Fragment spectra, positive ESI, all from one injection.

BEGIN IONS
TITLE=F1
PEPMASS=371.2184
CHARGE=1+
97.1010 22 C7H13+
101.0595 18 C5H9O2+
129.0543 30 C6H9O3+
147.0648 36 C6H11O4+
163.0362 192 C7H8NaO3+
216.0651 35
231.1714 135 C14H24NaO+
293.2102 31 C18H29O3+
354.2044 69
371.2183 999 C21H32NaO4+ precursor
END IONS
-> C21H32NaO4+; most likely C21H32O4 as [M+Na]+. No structure assigned. RT = 290 s

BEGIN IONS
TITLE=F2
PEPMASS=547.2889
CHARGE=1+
85.0646 369 C5H9O+
113.0594 220 C6H9O2+
123.0801 262 C8H11O+
283.1687 317 C19H23O2+
311.1998 230 C21H27O2+
313.2155 289 C21H29O2+
337.2153 257 C23H29O2+
407.2569 674 C27H35O3+
425.2675 999 C27H37O4+
547.2875 472 C30H43O9+ precursor
END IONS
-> Ion formula probably C30H43O9+. RT = 291 s

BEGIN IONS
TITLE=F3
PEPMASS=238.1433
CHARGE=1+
125.0230 42 C6H5O3+
153.0906 92 C9H13O2+
178.1222 295 C11H16NO+
181.0854 55 C10H13O3+
198.1119 999 C10H16NO3+
238.1431 310 C13H20NO3+ precursor
END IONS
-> The ion is C13H20NO3+. RT = 291 s

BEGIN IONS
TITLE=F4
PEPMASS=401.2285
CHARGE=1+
177.0518 49 C8H10NaO3+
247.1662 623 C14H24NaO2+
248.1696 52
401.2285 999 C22H34NaO5+ precursor
END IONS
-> C22H34NaO5+; most likely C22H34O5 as [M+Na]+. No structure assigned. Likely class: Prenol lipids. RT = 292 s.
Ranked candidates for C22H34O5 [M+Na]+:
  Tricycloalternarene 7b, COC1CCC2=C(CC3C(C(C)CCC(O)C(C)(C)O)=CCC3(C)O2)C1=O, p=9%
  Tricycloalternarene 7a, COC1CCC(=O)C2=C1OC1(C)CC=C(C(C)CCC(O)C(C)(C)O)C1C2, p=7%
  none of these, p=84%

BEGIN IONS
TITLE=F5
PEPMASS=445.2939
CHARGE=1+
85.0646 469 C5H9O+
113.0594 366 C6H9O2+
267.1736 403 C19H23O+
285.1841 598 C19H25O2+
369.2411 221 C24H33O3+
390.0701 463
409.2723 999 C27H37O3+
427.0581 337
427.2825 789 C27H39O4+
445.2935 886 C27H41O5+ precursor
END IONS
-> The ion is C27H41O5+. RT = 292 s

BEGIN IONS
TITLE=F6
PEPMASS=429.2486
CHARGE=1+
72.0807 999 C4H10N+
85.0646 105 C5H9O+
185.1646 137 C10H21N2O+
213.1595 114 C11H21N2O2+
252.1695 99 C13H22N3O2+
256.1802 163 C16H22N3+
268.1772 110 C14H24N2O3+•
312.1699 418 C18H22N3O2+
330.1803 133 C18H24N3O3+
429.2461 185 C23H33N4O4+ precursor
END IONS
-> The ion is C23H33N4O4+. RT = 292 s

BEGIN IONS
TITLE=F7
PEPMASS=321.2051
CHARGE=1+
85.0646 228 C5H9O+
93.0697 194 C7H9+
109.0646 552 C7H9O+
133.1009 191 C10H13+
137.0594 999 C8H9O2+
161.0957 400 C11H13O+
231.0646 519
271.0594 187
303.0861 350
321.2061 408 C19H29O4+ precursor
END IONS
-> The ion is C19H29O4+. RT = 292 s

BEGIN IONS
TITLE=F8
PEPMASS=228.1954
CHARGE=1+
67.0542 255 C5H7+
69.0698 234 C5H9+
81.0697 433 C6H9+
83.0853 463 C6H11+
95.0853 999 C7H11+
97.1010 342 C7H13+
109.1009 721 C8H13+
133.1009 219 C10H13+
175.1477 755 C13H19+
193.1583 399 C13H21O+
END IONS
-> The ion is C13H26NO2+. Likely class: Fatty Acyls. RT = 292 s

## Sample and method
Mass spectrometer: Q Exactive
Preparation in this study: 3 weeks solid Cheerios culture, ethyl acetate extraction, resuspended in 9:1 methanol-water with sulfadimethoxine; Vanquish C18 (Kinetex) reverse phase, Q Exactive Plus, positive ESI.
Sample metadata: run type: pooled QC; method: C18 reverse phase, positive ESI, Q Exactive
Project: Chemical and Genetic Fungal Diversity
